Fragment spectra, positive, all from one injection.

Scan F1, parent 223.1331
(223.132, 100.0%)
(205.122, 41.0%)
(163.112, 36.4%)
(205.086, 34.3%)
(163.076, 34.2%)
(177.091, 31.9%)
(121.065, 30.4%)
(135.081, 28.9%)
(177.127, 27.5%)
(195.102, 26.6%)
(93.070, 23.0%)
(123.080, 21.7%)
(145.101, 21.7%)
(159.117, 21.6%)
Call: The ion is C13H19O3+. Observed at 2.1 min.

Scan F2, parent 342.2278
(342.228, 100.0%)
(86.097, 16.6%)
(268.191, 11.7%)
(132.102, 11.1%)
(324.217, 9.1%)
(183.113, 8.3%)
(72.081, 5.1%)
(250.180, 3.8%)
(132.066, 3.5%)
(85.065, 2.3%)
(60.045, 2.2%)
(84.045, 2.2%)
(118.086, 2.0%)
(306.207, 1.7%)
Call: Fragment formulas: 268.191 C15H26NO3+, 86.097 C5H12N+. C18H32NO5+; most likely C18H31NO5 as [M+H]+. No structure assigned. Observed at 2.1 min.

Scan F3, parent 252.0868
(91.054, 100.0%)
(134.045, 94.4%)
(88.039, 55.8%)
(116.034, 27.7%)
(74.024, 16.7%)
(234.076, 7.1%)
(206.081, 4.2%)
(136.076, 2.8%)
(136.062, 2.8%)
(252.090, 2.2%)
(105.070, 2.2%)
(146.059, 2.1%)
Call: Fragments: 134.045 C4H8NO4+, 91.054 C7H7+, 88.039 C3H6NO2+. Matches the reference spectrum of Phenylacetylaspartic acid. Formula C12H13NO5, ion [M+H]+, structure O=C(O)CC(NC(=O)Cc1ccccc1)C(=O)O. Belongs to Carboxylic acids and derivatives. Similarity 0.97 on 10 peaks. Observed at 2.1 min.

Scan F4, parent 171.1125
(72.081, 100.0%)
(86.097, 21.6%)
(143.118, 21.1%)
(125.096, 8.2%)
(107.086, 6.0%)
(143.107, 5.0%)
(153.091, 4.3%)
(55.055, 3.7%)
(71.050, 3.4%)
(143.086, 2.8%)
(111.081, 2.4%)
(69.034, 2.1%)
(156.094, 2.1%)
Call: Fragments: 143.118 C7H15N2O+, 86.097 C5H12N+, 72.081 C4H10N+. The ion is C8H15N2O2+. Observed at 2.1 min.

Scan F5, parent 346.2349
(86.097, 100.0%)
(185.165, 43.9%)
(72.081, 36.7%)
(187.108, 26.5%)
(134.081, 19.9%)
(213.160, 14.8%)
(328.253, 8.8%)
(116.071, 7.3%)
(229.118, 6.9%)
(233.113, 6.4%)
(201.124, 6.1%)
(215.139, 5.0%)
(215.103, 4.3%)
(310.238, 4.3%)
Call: Peaks explained: 185.165 C10H21N2O+, 86.097 C5H12N+. C16H32N3O5+; most likely C16H31N3O5 as [M+H]+. No structure assigned. Observed at 2.2 min.

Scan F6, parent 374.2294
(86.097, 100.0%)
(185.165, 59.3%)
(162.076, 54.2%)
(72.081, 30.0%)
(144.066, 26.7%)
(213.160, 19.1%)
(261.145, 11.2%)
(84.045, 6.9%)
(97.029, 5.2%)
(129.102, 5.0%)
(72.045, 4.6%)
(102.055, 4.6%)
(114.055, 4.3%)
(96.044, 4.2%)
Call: Fragment formulas: 185.165 C10H21N2O+, 86.097 C5H12N+. C17H32N3O6+; most likely C17H31N3O6 as [M+H]+. No structure assigned. Observed at 2.2 min.

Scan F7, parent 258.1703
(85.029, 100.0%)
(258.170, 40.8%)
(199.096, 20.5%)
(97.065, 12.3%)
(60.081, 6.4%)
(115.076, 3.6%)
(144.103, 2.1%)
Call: Fragment formulas: 199.096 C10H15O4+, 97.065 C6H9O+, 85.029 C4H5O2+. CAR 6:1, C13H23NO4, [M+H]+; acylcarnitine by its class-specific fragments. Observed at 2.2 min.

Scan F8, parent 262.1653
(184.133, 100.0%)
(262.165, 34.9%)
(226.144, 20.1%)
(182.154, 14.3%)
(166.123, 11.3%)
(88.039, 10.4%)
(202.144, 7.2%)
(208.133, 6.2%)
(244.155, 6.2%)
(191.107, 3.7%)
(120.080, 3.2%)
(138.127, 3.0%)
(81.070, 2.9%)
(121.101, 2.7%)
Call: Fragments: 226.144 C12H20NO3+, 202.144 C10H20NO3+, 184.133 C10H18NO2+, 182.154 C11H20NO+, 166.123 C10H16NO+, 88.039 C3H6NO2+. The ion is C12H24NO5+. Observed at 2.2 min.

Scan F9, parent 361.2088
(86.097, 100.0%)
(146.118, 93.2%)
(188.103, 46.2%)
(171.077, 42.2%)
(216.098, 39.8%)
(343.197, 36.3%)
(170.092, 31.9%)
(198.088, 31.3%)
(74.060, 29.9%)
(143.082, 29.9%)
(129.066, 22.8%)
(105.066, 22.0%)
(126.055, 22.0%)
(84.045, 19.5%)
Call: Main product ions: 188.103 C7H14N3O3+, 171.077 C7H11N2O3+, 146.118 C7H16NO2+, 86.097 C5H12N+. C15H29N4O6+; most likely C15H28N4O6 as [M+H]+. No structure assigned. Observed at 2.2 min.

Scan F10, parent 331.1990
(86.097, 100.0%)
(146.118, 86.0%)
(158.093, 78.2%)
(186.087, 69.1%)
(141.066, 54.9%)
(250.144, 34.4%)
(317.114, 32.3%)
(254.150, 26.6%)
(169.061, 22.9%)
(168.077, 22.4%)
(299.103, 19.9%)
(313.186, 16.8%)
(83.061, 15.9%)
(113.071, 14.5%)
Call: Fragments: 254.150 C12H20N3O3+, 186.087 C7H12N3O3+, 158.093 C6H12N3O2+, 146.118 C7H16NO2+, 141.066 C6H9N2O2+, 86.097 C5H12N+. C14H27N4O5+; most likely C14H26N4O5 as [M+H]+. No structure assigned. Observed at 2.2 min.

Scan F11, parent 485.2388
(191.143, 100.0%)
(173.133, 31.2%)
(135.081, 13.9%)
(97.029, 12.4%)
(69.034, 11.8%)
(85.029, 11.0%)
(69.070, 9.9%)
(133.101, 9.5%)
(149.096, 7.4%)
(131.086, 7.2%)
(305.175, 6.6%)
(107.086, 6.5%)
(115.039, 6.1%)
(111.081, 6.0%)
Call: Assigned ions: 191.143 C13H19O+, 173.133 C13H17+, 135.081 C9H11O+, 97.029 C5H5O2+. The ion is C24H37O10+. Observed at 2.3 min.

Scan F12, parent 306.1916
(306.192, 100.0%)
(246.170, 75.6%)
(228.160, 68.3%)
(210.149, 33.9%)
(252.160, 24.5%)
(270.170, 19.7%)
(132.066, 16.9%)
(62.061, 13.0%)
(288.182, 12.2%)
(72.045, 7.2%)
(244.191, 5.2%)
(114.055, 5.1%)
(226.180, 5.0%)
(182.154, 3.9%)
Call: Fragment formulas: 252.160 C14H22NO3+, 246.170 C12H24NO4+, 228.160 C12H22NO3+, 210.149 C12H20NO2+. C14H28NO6+; most likely C14H27NO6 as [M+H]+. No structure assigned. Observed at 2.3 min.

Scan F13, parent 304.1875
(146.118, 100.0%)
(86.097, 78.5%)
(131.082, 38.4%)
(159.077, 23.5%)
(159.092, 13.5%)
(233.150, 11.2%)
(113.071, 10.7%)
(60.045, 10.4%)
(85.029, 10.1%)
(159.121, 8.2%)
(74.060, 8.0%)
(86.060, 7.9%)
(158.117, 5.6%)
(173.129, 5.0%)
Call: Assigned ions: 233.150 C10H21N2O4+, 159.092 C10H11N2+, 159.077 C6H11N2O3+, 146.118 C7H16NO2+, 131.082 C5H11N2O2+, 86.097 C5H12N+. C13H26N3O5+; most likely C13H25N3O5 as [M+H]+. No structure assigned. Observed at 2.3 min.

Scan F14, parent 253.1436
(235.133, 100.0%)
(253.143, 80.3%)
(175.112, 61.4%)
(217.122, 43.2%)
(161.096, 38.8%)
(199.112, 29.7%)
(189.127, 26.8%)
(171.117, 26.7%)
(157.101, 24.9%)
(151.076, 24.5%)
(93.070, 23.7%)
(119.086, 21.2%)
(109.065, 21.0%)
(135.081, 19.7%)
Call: Main product ions: 235.133 C14H19O3+, 217.122 C14H17O2+, 175.112 C12H15O+. C14H21O4+; most likely C14H20O4 as [M+H]+. No structure assigned. Observed at 2.3 min.

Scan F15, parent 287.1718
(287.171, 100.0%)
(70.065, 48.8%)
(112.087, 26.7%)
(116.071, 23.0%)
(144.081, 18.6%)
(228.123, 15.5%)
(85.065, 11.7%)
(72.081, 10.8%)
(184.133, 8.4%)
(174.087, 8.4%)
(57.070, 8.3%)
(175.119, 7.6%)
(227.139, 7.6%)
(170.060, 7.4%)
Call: Assigned ions: 228.123 C11H18NO4+, 144.081 C10H10N+, 116.071 C5H10NO2+, 112.087 C5H10N3+, 85.065 C5H9O+, 70.065 C4H8N+. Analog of Arg-C6:0 (CCCCCC(=O)NC(CCCNC(=N)N)C(=O)O); mass difference +13.9793, +O -H2. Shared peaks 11, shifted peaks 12. Ion C12H23N4O4+, neutral C12H22N4O4. The link is tentative. Observed at 2.4 min.

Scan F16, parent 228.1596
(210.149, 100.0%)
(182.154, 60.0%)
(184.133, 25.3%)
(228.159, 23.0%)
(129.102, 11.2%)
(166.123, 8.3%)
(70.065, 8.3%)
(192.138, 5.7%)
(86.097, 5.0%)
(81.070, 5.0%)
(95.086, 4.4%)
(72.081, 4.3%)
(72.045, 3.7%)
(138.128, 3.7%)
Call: Fragments: 210.149 C12H20NO2+, 182.154 C11H20NO+. The ion is C12H22NO3+. Observed at 2.4 min.

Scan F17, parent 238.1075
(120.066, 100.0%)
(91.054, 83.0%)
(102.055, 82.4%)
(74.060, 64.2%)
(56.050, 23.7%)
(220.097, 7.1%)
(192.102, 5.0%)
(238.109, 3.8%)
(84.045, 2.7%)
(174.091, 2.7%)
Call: Level 2: C12H15NO4 | [M+H]+ | c1ccc(CC(=O)NC(C(=O)O)C(C)O)cc1. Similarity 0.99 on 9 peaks. Observed at 2.4 min.

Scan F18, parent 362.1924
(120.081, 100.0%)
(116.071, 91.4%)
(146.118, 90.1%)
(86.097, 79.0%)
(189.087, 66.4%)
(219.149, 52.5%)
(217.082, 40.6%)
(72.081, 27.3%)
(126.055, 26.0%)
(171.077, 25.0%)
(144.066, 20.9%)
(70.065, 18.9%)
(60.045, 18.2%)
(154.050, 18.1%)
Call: Peaks explained: 146.118 C7H16NO2+, 120.081 C8H10N+, 116.071 C5H10NO2+. C15H28N3O7+; most likely C15H27N3O7 as [M+H]+. No structure assigned. Observed at 2.4 min.

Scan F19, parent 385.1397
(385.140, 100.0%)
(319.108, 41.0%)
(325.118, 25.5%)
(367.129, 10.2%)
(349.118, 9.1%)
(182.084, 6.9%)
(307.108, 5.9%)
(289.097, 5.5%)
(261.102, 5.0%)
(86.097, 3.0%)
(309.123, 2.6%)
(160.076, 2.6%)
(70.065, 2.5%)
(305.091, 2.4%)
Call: Fragment formulas: 367.129 C20H19N2O5+, 349.118 C20H17N2O4+, 325.118 C18H17N2O4+, 319.108 C19H15N2O3+. C20H21N2O6+; most likely C20H20N2O6 as [M+H]+. No structure assigned. Observed at 2.4 min.

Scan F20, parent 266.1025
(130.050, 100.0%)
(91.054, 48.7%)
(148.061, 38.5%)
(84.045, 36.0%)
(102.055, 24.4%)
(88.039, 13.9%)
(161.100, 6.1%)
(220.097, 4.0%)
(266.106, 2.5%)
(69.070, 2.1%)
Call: Characteristic ions: 91.054 benzyl/tropylium. Level 2: N-Phenylacetylglutamic acid | C13H15NO5 | [M+H]+ | C(C(=O)NC(CCC(=O)O)C(=O)O)c1ccccc1. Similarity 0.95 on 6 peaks. Observed at 2.5 min.

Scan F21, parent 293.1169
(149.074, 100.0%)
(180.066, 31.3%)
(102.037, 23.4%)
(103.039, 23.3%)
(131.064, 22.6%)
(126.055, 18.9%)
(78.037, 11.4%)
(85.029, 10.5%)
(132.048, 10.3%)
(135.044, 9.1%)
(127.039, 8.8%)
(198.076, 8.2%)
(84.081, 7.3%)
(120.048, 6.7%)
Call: Assigned ions: 180.066 C9H10NO3+, 149.074 C5H13N2OS+, 131.064 C5H11N2S+, 126.055 C6H8NO2+, 103.039 C4H7O3+, 102.037 C4H8NS+. The ion is C11H21N2O5S+. Observed at 2.5 min.

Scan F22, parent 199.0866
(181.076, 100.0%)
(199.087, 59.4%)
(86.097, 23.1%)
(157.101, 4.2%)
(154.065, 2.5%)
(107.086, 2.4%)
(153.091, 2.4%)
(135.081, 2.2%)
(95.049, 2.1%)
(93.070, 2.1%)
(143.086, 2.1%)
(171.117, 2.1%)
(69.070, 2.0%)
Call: C12H11N2O+; most likely C12H10N2O as [M+H]+. No structure assigned. Observed at 2.5 min.
Candidates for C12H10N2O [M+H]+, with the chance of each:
- OCc1nccc2c1[nH]c1ccccc12 18%
- 9H-pyrido[3,4-b]indol-3-ylmethanol, OCc1cc2c(cn1)[nH]c1ccccc12 9%
- none of these 73%

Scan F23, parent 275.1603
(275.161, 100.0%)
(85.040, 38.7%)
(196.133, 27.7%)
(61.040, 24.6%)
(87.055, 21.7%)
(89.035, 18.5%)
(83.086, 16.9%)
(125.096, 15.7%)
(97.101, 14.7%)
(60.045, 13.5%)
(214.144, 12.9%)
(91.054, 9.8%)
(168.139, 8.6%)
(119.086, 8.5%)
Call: Fragments: 196.133 C11H18NO2+, 85.040 C3H5N2O+. Best ion formula, uncertain: C12H23N2O5+. Observed at 2.5 min.

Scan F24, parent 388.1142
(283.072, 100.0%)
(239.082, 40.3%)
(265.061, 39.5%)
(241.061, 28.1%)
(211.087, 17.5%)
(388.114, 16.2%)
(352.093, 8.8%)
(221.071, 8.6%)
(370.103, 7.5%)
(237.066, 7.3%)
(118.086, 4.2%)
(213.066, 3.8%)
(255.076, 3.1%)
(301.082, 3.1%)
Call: Assigned ions: 283.072 C15H11N2O4+, 239.082 C14H11N2O2+. C18H18N3O7+; most likely C18H17N3O7 as [M+H]+. No structure assigned. Observed at 2.5 min.
Candidates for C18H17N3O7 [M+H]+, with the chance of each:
- O=C(CC(O)c1nc(C(=O)O)cc2c1[nH]c1ccccc12)NC(CO)C(=O)O (in silico) 14%
- none of these 86%

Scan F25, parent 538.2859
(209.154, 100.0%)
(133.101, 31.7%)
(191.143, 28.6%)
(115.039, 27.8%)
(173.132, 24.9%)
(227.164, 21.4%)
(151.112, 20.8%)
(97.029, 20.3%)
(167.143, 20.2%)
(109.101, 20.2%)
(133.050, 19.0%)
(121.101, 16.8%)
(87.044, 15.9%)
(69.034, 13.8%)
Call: Fragments: 209.154 C13H21O2+, 191.143 C13H19O+. C24H44NO12+; most likely C24H40O12 as [M+NH4]+. No structure assigned. Observed at 2.5 min.

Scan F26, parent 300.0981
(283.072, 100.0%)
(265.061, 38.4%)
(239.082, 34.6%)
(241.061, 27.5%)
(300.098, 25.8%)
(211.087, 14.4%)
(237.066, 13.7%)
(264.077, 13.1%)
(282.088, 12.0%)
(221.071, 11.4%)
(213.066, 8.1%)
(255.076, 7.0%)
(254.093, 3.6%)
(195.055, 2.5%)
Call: Peaks explained: 283.072 C15H11N2O4+, 265.061 C15H9N2O3+, 241.061 C13H9N2O3+, 239.082 C14H11N2O2+. C15H14N3O4+; most likely C15H13N3O4 as [M+H]+. No structure assigned. Class: Harmala alkaloids. Observed at 2.6 min.
Candidates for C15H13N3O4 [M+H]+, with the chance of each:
- NC(=O)CC(O)c1nc(C(=O)O)cc2c1[nH]c1ccccc12 (in silico) 21%
- none of these 79%

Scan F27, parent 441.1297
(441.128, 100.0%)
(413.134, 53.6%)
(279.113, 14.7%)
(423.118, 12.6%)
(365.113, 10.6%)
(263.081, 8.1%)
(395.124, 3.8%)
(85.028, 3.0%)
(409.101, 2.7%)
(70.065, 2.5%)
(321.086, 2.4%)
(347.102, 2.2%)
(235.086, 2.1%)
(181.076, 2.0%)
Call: Peaks explained: 423.118 C22H19N2O7+, 413.134 C21H21N2O7+, 279.113 C17H15N2O2+. C22H21N2O8+; most likely C22H20N2O8 as [M+H]+. No structure assigned. Observed at 2.6 min.

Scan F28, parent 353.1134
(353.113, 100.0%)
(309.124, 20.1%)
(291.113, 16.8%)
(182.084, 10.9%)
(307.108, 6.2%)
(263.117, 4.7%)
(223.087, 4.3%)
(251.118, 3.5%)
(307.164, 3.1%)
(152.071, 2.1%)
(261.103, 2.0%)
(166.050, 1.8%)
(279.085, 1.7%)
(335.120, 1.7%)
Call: Peaks explained: 309.124 C18H17N2O3+, 307.108 C18H15N2O3+, 291.113 C18H15N2O2+, 263.117 C17H15N2O+. C19H17N2O5+; most likely C19H16N2O5 as [M+H]+. No structure assigned. Observed at 2.6 min.

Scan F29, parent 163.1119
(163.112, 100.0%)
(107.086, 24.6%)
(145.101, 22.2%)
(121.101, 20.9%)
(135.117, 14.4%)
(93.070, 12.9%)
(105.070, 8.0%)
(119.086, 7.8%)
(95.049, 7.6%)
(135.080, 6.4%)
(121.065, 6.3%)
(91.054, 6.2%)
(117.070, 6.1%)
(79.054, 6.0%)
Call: Peaks explained: 145.101 C11H13+, 135.117 C10H15+, 107.086 C8H11+. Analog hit: Dihydrojasmonic Acid | CCCCCC1C(=O)CCC1CC(=O)O | [M+H-2H2O]+ | delta -14.0157 | -CH2. (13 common, 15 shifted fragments) That gives C11H15O+. The link is tentative. Observed at 2.6 min.

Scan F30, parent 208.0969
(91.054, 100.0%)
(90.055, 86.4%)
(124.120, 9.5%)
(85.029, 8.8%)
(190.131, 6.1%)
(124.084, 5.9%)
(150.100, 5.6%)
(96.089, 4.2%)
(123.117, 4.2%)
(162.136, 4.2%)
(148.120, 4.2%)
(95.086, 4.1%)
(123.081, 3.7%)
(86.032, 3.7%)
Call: Fragments: 91.054 C7H7+, 90.055 C3H8NO2+. C11H14NO3+; most likely C11H13NO3 as [M+H]+. No structure assigned. Observed at 2.6 min.
Candidates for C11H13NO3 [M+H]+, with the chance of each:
- phenylacetylalanine, CC(NC(=O)Cc1ccccc1)C(=O)O 35%
- none of these 65%

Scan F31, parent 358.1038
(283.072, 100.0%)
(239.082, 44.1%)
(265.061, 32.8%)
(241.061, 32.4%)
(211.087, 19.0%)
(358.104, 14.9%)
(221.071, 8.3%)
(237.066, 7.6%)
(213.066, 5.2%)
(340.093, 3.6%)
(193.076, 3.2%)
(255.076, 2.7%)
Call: Main product ions: 283.072 C15H11N2O4+, 265.061 C15H9N2O3+, 239.082 C14H11N2O2+. C17H16N3O6+; most likely C17H15N3O6 as [M+H]+. No structure assigned. Observed at 2.7 min.
Candidates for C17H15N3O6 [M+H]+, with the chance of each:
- O=C(O)CNC(=O)CC(O)c1nc(C(=O)O)cc2c1[nH]c1ccccc12 (in silico) 17%
- none of these 83%

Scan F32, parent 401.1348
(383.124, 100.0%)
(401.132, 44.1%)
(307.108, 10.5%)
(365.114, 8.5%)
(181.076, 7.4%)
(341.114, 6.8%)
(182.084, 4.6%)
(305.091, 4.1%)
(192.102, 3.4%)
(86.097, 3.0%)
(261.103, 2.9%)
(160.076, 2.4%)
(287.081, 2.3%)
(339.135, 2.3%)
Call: Fragments: 383.124 C20H19N2O6+, 365.114 C20H17N2O5+, 307.108 C18H15N2O3+, 181.076 C12H9N2+. C20H21N2O7+; most likely C20H20N2O7 as [M+H]+. No structure assigned. Observed at 2.7 min.

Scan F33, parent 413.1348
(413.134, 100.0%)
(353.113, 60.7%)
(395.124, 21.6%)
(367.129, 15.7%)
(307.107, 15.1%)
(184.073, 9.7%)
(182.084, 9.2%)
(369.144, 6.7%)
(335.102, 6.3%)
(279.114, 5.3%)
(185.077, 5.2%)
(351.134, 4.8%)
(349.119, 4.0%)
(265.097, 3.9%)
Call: Peaks explained: 395.124 C21H19N2O6+, 367.129 C20H19N2O5+, 353.113 C19H17N2O5+. C21H21N2O7+; most likely C21H20N2O7 as [M+H]+. No structure assigned. Observed at 2.7 min.
Candidates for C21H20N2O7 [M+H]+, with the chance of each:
- COC(=O)C1(O)CC2(CC(=O)O)C3OC3C(=O)N3CCC4(C1=Nc1ccccc14)C32 (in silico) 14%
- none of these 86%

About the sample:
Source given for the study: environmental samples
Mass spectrometer: Q Exactive
Method: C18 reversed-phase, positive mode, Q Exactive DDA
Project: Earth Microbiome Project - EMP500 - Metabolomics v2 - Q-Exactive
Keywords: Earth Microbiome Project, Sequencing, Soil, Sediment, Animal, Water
